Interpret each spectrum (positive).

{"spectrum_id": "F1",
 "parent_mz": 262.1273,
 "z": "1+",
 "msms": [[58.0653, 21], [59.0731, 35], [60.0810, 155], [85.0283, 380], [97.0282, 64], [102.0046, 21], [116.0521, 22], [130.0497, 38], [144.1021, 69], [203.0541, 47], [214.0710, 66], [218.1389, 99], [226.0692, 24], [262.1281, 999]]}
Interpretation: Assigned ions: 85.0283 C4H5O2+, 60.0810 C3H10N+. Lipid: CAR 4:1;O2 (C11H19NO6, [M+H]+). Retention time: 4.8 min.

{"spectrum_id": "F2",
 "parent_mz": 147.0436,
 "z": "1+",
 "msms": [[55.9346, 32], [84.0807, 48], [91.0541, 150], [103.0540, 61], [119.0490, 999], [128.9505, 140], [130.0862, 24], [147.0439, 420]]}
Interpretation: Assigned ions: 119.0490 C8H7O+, 103.0540 C8H7+, 91.0541 C7H7+. Ion formula C9H7O2+; adduct and structure open. Possibly formed in the source. Retention time: 4.9 min.

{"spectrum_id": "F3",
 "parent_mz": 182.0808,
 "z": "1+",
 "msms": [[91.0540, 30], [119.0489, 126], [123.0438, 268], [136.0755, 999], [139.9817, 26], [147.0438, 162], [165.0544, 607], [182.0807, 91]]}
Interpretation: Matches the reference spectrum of Tyrosine. Formula C9H11NO3, ion [M+H]+, structure NC(Cc1ccc(O)cc1)C(=O)O. Retention time: 4.9 min.

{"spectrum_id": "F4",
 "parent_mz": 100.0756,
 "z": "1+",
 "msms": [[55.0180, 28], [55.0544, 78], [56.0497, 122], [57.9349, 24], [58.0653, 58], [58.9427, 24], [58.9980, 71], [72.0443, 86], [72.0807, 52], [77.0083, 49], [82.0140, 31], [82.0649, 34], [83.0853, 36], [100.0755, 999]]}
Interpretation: Main product ions: 72.0443 C3H6NO+, 56.0497 C3H6N+. Ion formula C5H10NO+; adduct and structure open. Retention time: 5.0 min.

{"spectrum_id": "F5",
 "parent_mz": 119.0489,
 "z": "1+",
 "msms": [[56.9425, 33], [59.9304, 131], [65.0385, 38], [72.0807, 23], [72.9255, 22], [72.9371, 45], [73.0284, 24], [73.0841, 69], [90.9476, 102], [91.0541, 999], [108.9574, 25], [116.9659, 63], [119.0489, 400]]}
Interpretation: Ion formula C8H7O+; adduct and structure open. Possibly formed in the source. Retention time: 5.0 min.

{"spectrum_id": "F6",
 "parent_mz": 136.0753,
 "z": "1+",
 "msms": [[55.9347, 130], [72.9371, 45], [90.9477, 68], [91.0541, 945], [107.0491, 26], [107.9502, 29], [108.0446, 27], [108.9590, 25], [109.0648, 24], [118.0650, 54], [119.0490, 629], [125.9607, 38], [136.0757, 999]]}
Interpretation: Ion formula C8H10NO+; adduct and structure open. Possibly formed in the source. Retention time: 5.1 min.

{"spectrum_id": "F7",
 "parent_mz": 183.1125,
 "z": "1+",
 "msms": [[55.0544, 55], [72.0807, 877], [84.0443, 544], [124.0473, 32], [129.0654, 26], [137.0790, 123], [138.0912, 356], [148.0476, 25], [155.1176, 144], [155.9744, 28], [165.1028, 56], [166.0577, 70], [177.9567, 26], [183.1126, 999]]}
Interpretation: Ion formula C9H15N2O2+; adduct and structure open. Likely class: Carboxylic acids and derivatives. Retention time: 5.1 min.

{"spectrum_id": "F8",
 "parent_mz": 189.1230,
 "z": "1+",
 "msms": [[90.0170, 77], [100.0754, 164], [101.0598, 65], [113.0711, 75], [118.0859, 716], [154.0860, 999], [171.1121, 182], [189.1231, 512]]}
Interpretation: Assigned ions: 154.0860 C8H12NO2+, 118.0859 C5H12NO2+. Ion C8H17N2O3+, likely [M+H]+ of C8H16N2O3; structure open. Retention time: 5.6 min.

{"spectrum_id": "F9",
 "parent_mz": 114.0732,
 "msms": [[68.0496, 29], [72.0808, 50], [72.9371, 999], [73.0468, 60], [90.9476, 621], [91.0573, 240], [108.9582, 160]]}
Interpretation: Unknown. Retention time: 5.8 min.

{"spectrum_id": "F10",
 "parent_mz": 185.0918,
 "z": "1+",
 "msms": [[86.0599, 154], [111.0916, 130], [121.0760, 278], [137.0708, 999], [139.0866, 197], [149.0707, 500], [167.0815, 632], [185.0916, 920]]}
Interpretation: Assigned ions: 167.0815 C8H11N2O2+, 149.0707 C8H9N2O+, 137.0708 C7H9N2O+. Ion C8H13N2O3+, likely [M+H]+ of C8H12N2O3; structure open. Retention time: 6.0 min.

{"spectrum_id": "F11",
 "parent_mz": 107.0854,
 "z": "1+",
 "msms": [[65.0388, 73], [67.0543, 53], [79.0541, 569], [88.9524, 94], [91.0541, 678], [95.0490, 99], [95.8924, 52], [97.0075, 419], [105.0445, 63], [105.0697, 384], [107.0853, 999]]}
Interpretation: Assigned ions: 91.0541 C7H7+, 79.0541 C6H7+, 67.0543 C5H7+, 65.0388 C5H5+. Ion formula C8H11+; adduct and structure open. Retention time: 6.4 min.
Possible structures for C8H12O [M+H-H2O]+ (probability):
  2,5-dimethylcyclohexa-2,4-dien-1-ol, CC1=CC=C(C)C(O)C1 7%
  1,5-dimethylcyclohexa-2,4-dien-1-ol, CC1=CC=CC(C)(O)C1 6%
  1,4-dimethylcyclohexa-2,4-dien-1-ol, CC1=CCC(C)(O)C=C1 5%
  not listed 82%

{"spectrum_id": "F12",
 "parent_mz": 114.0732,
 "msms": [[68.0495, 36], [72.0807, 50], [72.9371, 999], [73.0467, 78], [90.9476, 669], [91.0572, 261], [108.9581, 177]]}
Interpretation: Not annotated. Retention time: 6.6 min.

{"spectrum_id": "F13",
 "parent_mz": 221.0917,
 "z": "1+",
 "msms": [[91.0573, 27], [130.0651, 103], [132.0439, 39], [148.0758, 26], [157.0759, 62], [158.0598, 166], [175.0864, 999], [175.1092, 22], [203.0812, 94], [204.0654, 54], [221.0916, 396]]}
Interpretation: Fragment formulas: 175.0864 C10H11N2O+, 158.0598 C10H8NO+, 130.0651 C9H8N+. Ion C11H13N2O3+, likely [M+H]+ of C11H12N2O3; structure open. Retention time: 6.7 min.
Possible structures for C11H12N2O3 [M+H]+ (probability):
  Oxindolylalanine, NC(CC1C(=O)Nc2ccccc21)C(=O)O 59%
  O=C(O)C1CC2c3ccccc3NOC2N1 4%
  2-(3-amino-2-oxo-3,4-dihydro-1H-quinolin-4-yl)acetic acid, NC1C(=O)Nc2ccccc2C1CC(=O)O 4%
  O=C(O)C1CC2(O)c3ccccc3NC2N1 3%
  not listed 30%

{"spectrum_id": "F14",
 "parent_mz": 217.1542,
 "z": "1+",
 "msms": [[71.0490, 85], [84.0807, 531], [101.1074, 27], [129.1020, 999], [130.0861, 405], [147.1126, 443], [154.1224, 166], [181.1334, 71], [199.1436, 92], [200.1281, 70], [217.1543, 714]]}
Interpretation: Fragment formulas: 147.1126 C6H15N2O2+, 130.0861 C6H12NO2+, 129.1020 C6H13N2O+, 84.0807 C5H10N+. [M+H]+ of Lys-C4:0 (C10H20N2O3); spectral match. C(=O)(O)C(CCCCN)NC(=O)CCC The spectrum does not separate it from C4:0 N-Acyl Lysine (CCCC(=O)NCCCCC(N)C(=O)O). Retention time: 6.7 min.

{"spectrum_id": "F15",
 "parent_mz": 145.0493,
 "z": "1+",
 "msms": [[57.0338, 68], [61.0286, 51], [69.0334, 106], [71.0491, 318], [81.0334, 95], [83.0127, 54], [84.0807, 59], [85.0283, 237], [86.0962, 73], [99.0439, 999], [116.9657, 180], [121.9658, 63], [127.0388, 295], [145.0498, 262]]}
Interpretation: Fragments: 127.0388 C6H7O3+, 99.0439 C5H7O2+, 71.0491 C4H7O+. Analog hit: Monomethyl glutaric acid | COC(=O)CCCC(=O)O | [M+H-H2O]+ | delta +15.9949 | +O. That gives C6H9O4+. The link is tentative. Retention time: 6.7 min.

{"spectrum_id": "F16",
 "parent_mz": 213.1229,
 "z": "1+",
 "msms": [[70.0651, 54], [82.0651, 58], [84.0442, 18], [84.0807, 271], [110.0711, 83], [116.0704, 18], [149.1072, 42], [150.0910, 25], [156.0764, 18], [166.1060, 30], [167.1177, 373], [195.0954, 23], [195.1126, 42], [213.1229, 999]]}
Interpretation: Main product ions: 167.1177 C9H15N2O+, 84.0807 C5H10N+. Ion C10H17N2O3+, likely [M+H]+ of C10H16N2O3; structure open. Retention time: 6.7 min.
Possible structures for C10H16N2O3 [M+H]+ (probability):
  Pro-Pro, O=C(O)C1CCCN1C(=O)C1CCCN1 19%
  not listed 81%

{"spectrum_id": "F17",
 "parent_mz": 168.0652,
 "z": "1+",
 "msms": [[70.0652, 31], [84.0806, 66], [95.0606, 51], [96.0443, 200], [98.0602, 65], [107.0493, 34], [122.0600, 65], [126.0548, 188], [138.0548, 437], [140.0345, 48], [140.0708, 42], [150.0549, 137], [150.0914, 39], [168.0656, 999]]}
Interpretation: Ion formula C8H10NO3+; adduct and structure open. Retention time: 6.7 min.

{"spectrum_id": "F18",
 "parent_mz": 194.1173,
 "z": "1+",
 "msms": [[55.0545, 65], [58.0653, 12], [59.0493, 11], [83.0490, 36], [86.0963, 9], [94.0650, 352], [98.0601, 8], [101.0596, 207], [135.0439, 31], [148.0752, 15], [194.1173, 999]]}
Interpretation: Fragments: 101.0596 C5H9O2+, 94.0650 C6H8N+, 55.0545 C4H7+. Ion formula C11H16NO2+; adduct and structure open. Retention time: 6.8 min.
Possible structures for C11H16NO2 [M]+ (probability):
  5-(2-methylpyridin-1-ium-1-yl)pentanoic acid, Cc1cccc[n+]1CCCCC(=O)O 30%
  5-(4-methylpyridin-1-ium-1-yl)pentanoic acid, Cc1cc[n+](CCCCC(=O)O)cc1 22%
  Cc1ccc[n+](CCCCC(=O)O)c1 (in silico) 4%
  not listed 44%

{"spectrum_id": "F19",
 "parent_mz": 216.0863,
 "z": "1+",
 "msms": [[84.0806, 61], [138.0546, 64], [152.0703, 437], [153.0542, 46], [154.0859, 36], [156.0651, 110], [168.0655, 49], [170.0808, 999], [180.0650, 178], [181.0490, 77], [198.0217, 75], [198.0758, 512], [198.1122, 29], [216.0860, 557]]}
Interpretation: Ion C9H14NO5+, likely [M+H]+ of C9H13NO5; structure open. Retention time: 6.9 min.

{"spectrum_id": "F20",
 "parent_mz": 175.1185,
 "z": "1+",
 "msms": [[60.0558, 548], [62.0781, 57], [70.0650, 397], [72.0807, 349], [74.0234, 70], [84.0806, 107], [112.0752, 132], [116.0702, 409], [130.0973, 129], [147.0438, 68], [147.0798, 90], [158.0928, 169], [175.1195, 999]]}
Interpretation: Main product ions: 116.0702 C5H10NO2+, 72.0807 C4H10N+, 70.0650 C4H8N+. Level 3: C6H14N4O2 | [M+H]+ | Arginine or isomer | N=C(N)NCCCC(N)C(=O)O. Retention time: 7.0 min.

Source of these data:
Organism or sample type: Homo sapiens
Treatment: omnivore diet
Method: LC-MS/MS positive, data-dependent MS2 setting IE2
Material: stool
Extract: wet
Project: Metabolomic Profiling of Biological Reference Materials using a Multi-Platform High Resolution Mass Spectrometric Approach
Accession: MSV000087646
